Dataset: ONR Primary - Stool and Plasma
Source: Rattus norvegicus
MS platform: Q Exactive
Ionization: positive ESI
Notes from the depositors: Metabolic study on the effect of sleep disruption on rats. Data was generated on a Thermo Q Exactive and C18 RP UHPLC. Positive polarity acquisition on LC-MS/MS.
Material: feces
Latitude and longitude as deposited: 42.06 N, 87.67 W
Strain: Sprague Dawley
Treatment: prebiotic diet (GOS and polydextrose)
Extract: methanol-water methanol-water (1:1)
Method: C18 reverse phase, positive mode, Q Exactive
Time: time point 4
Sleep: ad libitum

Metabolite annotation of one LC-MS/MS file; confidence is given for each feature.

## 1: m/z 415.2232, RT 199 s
1) mz 220.134 abund 100 = C13H18NO2+
2) mz 72.081 abund 70 = C4H10N+
3) mz 237.160 abund 67 = C13H21N2O2+
4) mz 250.144 abund 56 = C14H20NO3+
5) mz 267.171 abund 49 = C14H23N2O3+
6) mz 86.097 abund 41 = C5H12N+
7) mz 137.060 abund 33 = C8H9O2+
8) mz 415.221 abund 32 = C23H31N2O5+ (precursor)
9) mz 179.070 abund 18 = C10H11O3+
10) mz 107.050 abund 17 = C7H7O+
11) mz 157.101 abund 11 = C12H13+
12) mz 397.273 abund 11
13) mz 143.118 abund 11 = C7H15N2O+
14) mz 171.115 abund 9
15) mz 145.102 abund 9 = C11H13+
16) mz 70.066 abund 8 = C4H8N+
17) mz 238.882 abund 8
18) mz 221.136 abund 8
19) mz 225.163 abund 8
20) mz 149.060 abund 8 = C9H9O2+
21) mz 147.116 abund 7
22) mz 65.041 abund 7
23) mz 83.049 abund 6 = C5H7O+
Annotation: C23H31N2O5+; most likely C23H30N2O5 as [M+H]+. No structure assigned. (p = 0.97).
Ranked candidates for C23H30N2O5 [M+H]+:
  COc1cc(CCC(=O)NCCCCNC(=O)CCc2ccc(O)cc2)ccc1O (in silico), p=21%
  other, p=79%

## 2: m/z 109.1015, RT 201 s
1) mz 67.055 abund 100 = C5H7+ loss of C3H6
2) mz 109.102 abund 77 = C8H13+ (precursor)
3) mz 81.071 abund 32 = C6H9+ loss of C2H4
4) mz 87.005 abund 16
5) mz 79.055 abund 7 = C6H7+ loss of C2H6
6) mz 55.055 abund 6 = C4H7+ loss of C4H6
Annotation: Composition C8H13+; not identified further. (p = 1.00)

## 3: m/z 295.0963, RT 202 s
1) mz 295.097 abund 100 = C18H15O4+ (precursor)
2) mz 267.102 abund 56 = C17H15O3+ loss of CO
3) mz 249.091 abund 27 = C17H13O2+ loss of CH2O2
4) mz 221.096 abund 16 = C16H13O+ loss of C2H2O3
5) mz 225.091 abund 8 = C15H13O2+ loss of C3H2O2
6) mz 277.086 abund 8 = C18H13O3+ loss of H2O
7) mz 268.104 abund 5
8) mz 107.050 abund 3 = C7H7O+
9) mz 253.086 abund 2 = C16H13O3+ loss of C2H2O
Annotation: Composition C18H15O4+; not identified further. (p = 1.00)

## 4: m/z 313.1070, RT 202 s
1) mz 295.096 abund 100 = C18H15O4+ loss of H2O
2) mz 267.102 abund 48 = C17H15O3+ loss of CH2O2
3) mz 249.091 abund 27 = C17H13O2+ loss of CH2O2 + H2O
4) mz 313.106 abund 21 = C18H17O5+ (precursor)
5) mz 253.086 abund 17 = C16H13O3+ loss of C2H4O2
6) mz 107.050 abund 17 = C7H7O+
7) mz 277.086 abund 16 = C18H13O3+ loss of 2 H2O
8) mz 221.096 abund 13 = C16H13O+ loss of C2H4O4
9) mz 225.091 abund 11 = C15H13O2+ loss of C3H4O3
10) mz 296.100 abund 10
11) mz 268.105 abund 5
Annotation: C18H17O5+; most likely C18H16O5 as [M+H]+. No structure assigned. (p = 0.88)

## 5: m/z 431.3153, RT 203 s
1) mz 413.307 abund 100 = C27H41O3+ loss of H2O
2) mz 431.317 abund 74 = C27H43O4+ (precursor)
3) mz 395.295 abund 73 = C27H39O2+ loss of 2 H2O
4) mz 109.102 abund 55 = C8H13+
5) mz 377.284 abund 42 = C27H37O+ loss of 3 H2O
6) mz 107.086 abund 30 = C8H11+
7) mz 81.071 abund 29 = C6H9+
8) mz 159.117 abund 26 = C12H15+
9) mz 251.180 abund 26
10) mz 145.102 abund 25 = C11H13+
11) mz 157.101 abund 23 = C12H13+
12) mz 269.191 abund 22 = C19H25O+
13) mz 171.117 abund 16 = C13H15+
14) mz 95.086 abund 16 = C7H11+
15) mz 211.148 abund 16 = C16H19+
16) mz 67.055 abund 16 = C5H7+
17) mz 133.102 abund 15 = C10H13+
18) mz 281.227 abund 14 = C21H29+
19) mz 199.149 abund 14 = C15H19+
20) mz 93.071 abund 14 = C7H9+
21) mz 119.086 abund 14 = C9H11+
22) mz 414.307 abund 13
23) mz 95.050 abund 13 = C6H7O+
24) mz 169.102 abund 13 = C13H13+
25) mz 69.071 abund 13 = C5H9+
26) mz 121.101 abund 12 = C9H13+
27) mz 209.131 abund 12
28) mz 253.195 abund 12 = C19H25+
29) mz 141.091 abund 12 = C8H13O2+
30) mz 183.117 abund 11 = C14H15+
31) mz 123.081 abund 11 = C8H11O+
32) mz 249.164 abund 11
33) mz 105.070 abund 10 = C8H9+
34) mz 173.133 abund 10 = C13H17+
35) mz 187.148 abund 10 = C14H19+
36) mz 396.296 abund 10
Annotation: Composition C27H43O4+; not identified further. Likely class: Steroids and steroid derivatives. (p = 1.00)

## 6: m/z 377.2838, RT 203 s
1) mz 377.284 abund 100 = C27H37O+ (precursor)
2) mz 251.180 abund 28 = C19H23+
3) mz 223.149 abund 28 = C17H19+
4) mz 109.102 abund 22 = C8H13+
5) mz 157.101 abund 19 = C12H13+
6) mz 81.071 abund 15 = C6H9+
7) mz 195.117 abund 14 = C15H15+
8) mz 249.163 abund 12
9) mz 169.101 abund 12 = C13H13+
10) mz 359.274 abund 12 = C27H35+ loss of H2O
11) mz 145.101 abund 11 = C11H13+
12) mz 155.086 abund 10 = C12H11+
13) mz 197.132 abund 10 = C15H17+
14) mz 143.086 abund 10 = C11H11+
15) mz 67.055 abund 10 = C5H7+
16) mz 95.086 abund 10 = C7H11+
17) mz 171.117 abund 9 = C13H15+
18) mz 93.070 abund 9 = C7H9+
19) mz 250.171 abund 9
20) mz 159.117 abund 9 = C12H15+
21) mz 107.086 abund 9 = C8H11+
22) mz 209.133 abund 8 = C16H17+
23) mz 83.086 abund 8 = C6H11+
24) mz 183.117 abund 8 = C14H15+
25) mz 119.086 abund 7 = C9H11+
26) mz 237.164 abund 7 = C18H21+
27) mz 235.148 abund 7 = C18H19+
28) mz 277.195 abund 6 = C21H25+
29) mz 69.071 abund 6 = C5H9+
30) mz 131.086 abund 5 = C10H11+
31) mz 199.149 abund 5 = C15H19+
32) mz 181.102 abund 5 = C14H13+
33) mz 211.147 abund 5
34) mz 121.101 abund 5 = C9H13+
35) mz 225.165 abund 5 = C17H21+
36) mz 55.055 abund 5 = C4H7+
Annotation: Composition C27H37O+; not identified further. Likely class: Steroids and steroid derivatives. (p = 0.92)

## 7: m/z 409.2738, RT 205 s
1) mz 409.273 abund 100 = C27H37O3+ (precursor)
2) mz 157.101 abund 21 = C12H13+
3) mz 251.179 abund 17
4) mz 81.071 abund 16 = C6H9+
5) mz 95.086 abund 15 = C7H11+
6) mz 391.264 abund 13 = C27H35O2+ loss of H2O
7) mz 171.117 abund 11 = C13H15+
8) mz 250.172 abund 11 = C19H22+•
9) mz 223.147 abund 11
10) mz 107.086 abund 10 = C8H11+
11) mz 109.102 abund 10 = C8H13+
12) mz 93.070 abund 9 = C7H9+
13) mz 235.148 abund 9 = C18H19+
14) mz 195.117 abund 9 = C15H15+
15) mz 209.133 abund 9 = C16H17+
16) mz 237.165 abund 9 = C18H21+
17) mz 121.101 abund 8 = C9H13+
18) mz 119.086 abund 8 = C9H11+
19) mz 249.165 abund 8 = C19H21+
20) mz 130.086 abund 7
21) mz 107.116 abund 6
22) mz 80.988 abund 6
23) mz 67.055 abund 5 = C5H7+
Annotation: Composition C27H37O3+; not identified further. (p = 0.91).
Ranked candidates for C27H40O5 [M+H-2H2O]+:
  CC(CC1CC(C)(O)C(=O)O1)C1CCC2C3=CC=C4CC(O)CC(O)C4(C)C3CCC21C, p=26%
  CC(C=CCC(C)(O)C(=O)O)C1CCC2C3=CC=C4CC(O)CC(O)C4(C)C3CCC21C, p=5%
  other, p=69%

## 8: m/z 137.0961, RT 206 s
1) mz 137.096 abund 100 = C9H13O+ (precursor)
2) mz 91.055 abund 54 = C7H7+ loss of C2H6O
3) mz 119.086 abund 44 = C9H11+ loss of H2O
4) mz 93.070 abund 42 = C7H9+ loss of C2H4O
5) mz 67.055 abund 28 = C5H7+ loss of C4H6O
6) mz 95.086 abund 18 = C7H11+ loss of C2H2O
7) mz 109.102 abund 18 = C8H13+ loss of CO
8) mz 81.070 abund 13 = C6H9+ loss of C3H4O
9) mz 95.050 abund 10 = C6H7O+ loss of C3H6
10) mz 128.951 abund 8
11) mz 55.935 abund 7
12) mz 79.055 abund 6 = C6H7+ loss of C3H6O
13) mz 109.065 abund 5 = C7H9O+ loss of C2H4
14) mz 55.019 abund 5 = C3H3O+ loss of C6H10
15) mz 122.037 abund 3
16) mz 120.089 abund 3
17) mz 92.058 abund 2
18) mz 69.071 abund 2 = C5H9+ loss of C4H4O
Annotation: Composition C9H13O+; not identified further. (p = 0.99).
Ranked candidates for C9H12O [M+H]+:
  1-(cyclopenten-1-yl)but-3-en-2-one, C=CC(=O)CC1=CCCC1, p=6%
  nonatrienal, CCC=CC=CC=CC=O, p=5%
  other, p=89%

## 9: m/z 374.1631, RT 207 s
1) mz 339.126 abund 100 = C17H23O5S+ loss of H2O + NH3
2) mz 259.133 abund 55 = C16H19O3+
3) mz 241.122 abund 39 = C16H17O2+
4) mz 321.116 abund 35 = C17H21O4S+ loss of 2 H2O + NH3
5) mz 357.138 abund 24 = C17H25O6S+ loss of NH3
6) mz 137.060 abund 12 = C8H9O2+
7) mz 374.163 abund 12 = C17H28NO6S+ (precursor)
8) mz 340.130 abund 11
9) mz 213.129 abund 9 = C15H17O+
10) mz 277.145 abund 8
11) mz 293.121 abund 7 = C16H21O3S+ loss of CH7NO3
12) mz 260.139 abund 6
13) mz 213.059 abund 5 = C10H13O3S+
14) mz 322.121 abund 5
15) mz 107.086 abund 5 = C8H11+
Annotation: C17H28NO6S+; most likely C17H24O6S as [M+NH4]+. No structure assigned. (p = 0.97)

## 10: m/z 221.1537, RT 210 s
1) mz 221.152 abund 100 = C14H21O2+ (precursor)
2) mz 161.133 abund 82 = C12H17+ loss of C2H4O2
3) mz 203.143 abund 53 = C14H19O+ loss of H2O
4) mz 175.112 abund 51 = C12H15O+ loss of C2H6O
5) mz 119.086 abund 42 = C9H11+
6) mz 81.071 abund 38 = C6H9+
7) mz 105.070 abund 35 = C8H9+
8) mz 133.101 abund 34 = C10H13+ loss of C4H8O2
9) mz 161.096 abund 32 = C11H13O+ loss of C3H8O
10) mz 147.117 abund 30 = C11H15+ loss of C3H6O2
11) mz 175.149 abund 27 = C13H19+ loss of CH2O2
12) mz 93.070 abund 26 = C7H9+
13) mz 95.086 abund 25 = C7H11+
14) mz 91.055 abund 25 = C7H7+
15) mz 121.065 abund 24 = C8H9O+
16) mz 185.133 abund 20 = C14H17+ loss of 2 H2O
17) mz 79.055 abund 17 = C6H7+
18) mz 149.060 abund 17 = C9H9O2+ loss of C5H12
19) mz 143.085 abund 15 = C11H11+ loss of C3H10O2
20) mz 161.060 abund 14
21) mz 67.055 abund 14 = C5H7+
22) mz 107.086 abund 13 = C8H11+
23) mz 137.060 abund 13 = C8H9O2+ loss of C6H12
24) mz 179.085 abund 13
25) mz 121.102 abund 12 = C9H13+
26) mz 175.028 abund 11
27) mz 55.071 abund 10
Annotation: Composition C14H21O2+; not identified further. (p = 1.00)

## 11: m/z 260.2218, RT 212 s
1) mz 242.212 abund 100 = C14H28NO2+ loss of H2O
2) mz 224.201 abund 88 = C14H26NO+ loss of 2 H2O
3) mz 260.222 abund 53 = C14H30NO3+ (precursor)
4) mz 109.102 abund 9 = C8H13+
5) mz 83.086 abund 9 = C6H11+
6) mz 69.071 abund 8 = C5H9+
7) mz 243.216 abund 8
8) mz 95.086 abund 8 = C7H11+
9) mz 97.102 abund 6 = C7H13+
10) mz 81.070 abund 6 = C6H9+
11) mz 133.101 abund 6 = C10H13+
12) mz 189.164 abund 5 = C14H21+ loss of H9NO3
13) mz 225.204 abund 5
14) mz 123.117 abund 5 = C9H15+
Annotation: C14H30NO3+; most likely C14H29NO3 as [M+H]+. No structure assigned. Likely class: Fatty Acyls. (p = 0.99)

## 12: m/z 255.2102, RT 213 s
1) mz 255.211 abund 100 = C19H27+ (precursor)
2) mz 145.101 abund 13 = C11H13+
3) mz 159.117 abund 12 = C12H15+ loss of C7H12
4) mz 203.100 abund 11
5) mz 95.086 abund 10 = C7H11+
6) mz 173.132 abund 9 = C13H17+ loss of C6H10
7) mz 133.101 abund 9 = C10H13+
8) mz 56.966 abund 9
9) mz 93.070 abund 9 = C7H9+
10) mz 161.133 abund 8 = C12H17+ loss of C7H10
11) mz 109.102 abund 7 = C8H13+
12) mz 105.070 abund 7 = C8H9+
13) mz 81.070 abund 6 = C6H9+
14) mz 199.148 abund 6 = C15H19+ loss of C4H8
15) mz 175.149 abund 6 = C13H19+ loss of C6H8
16) mz 194.095 abund 6
17) mz 200.118 abund 5
18) mz 67.055 abund 5 = C5H7+
19) mz 107.086 abund 5 = C8H11+
20) mz 160.132 abund 5
21) mz 119.086 abund 5 = C9H11+
22) mz 143.085 abund 5 = C11H11+
23) mz 55.055 abund 4 = C4H7+
24) mz 64.057 abund 4
25) mz 70.070 abund 4
26) mz 62.039 abund 4
Annotation: Composition C19H27+; not identified further. (p = 1.00).
Ranked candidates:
  Androsterone, CC12CCC3C(CCC4CC(O)CCC43C)C1CCC2=O as [M+H-2H2O]+, p=14%
  CC(C=CC1C(C)=CCCC1(C)C)=CC=CC=CCO as [M+H-H2O]+, p=6%
  CC(C=CC1=C(C)CCCC1C)=CC=CC(C)=CCO as [M+H-H2O]+, p=6%
  other, p=74%
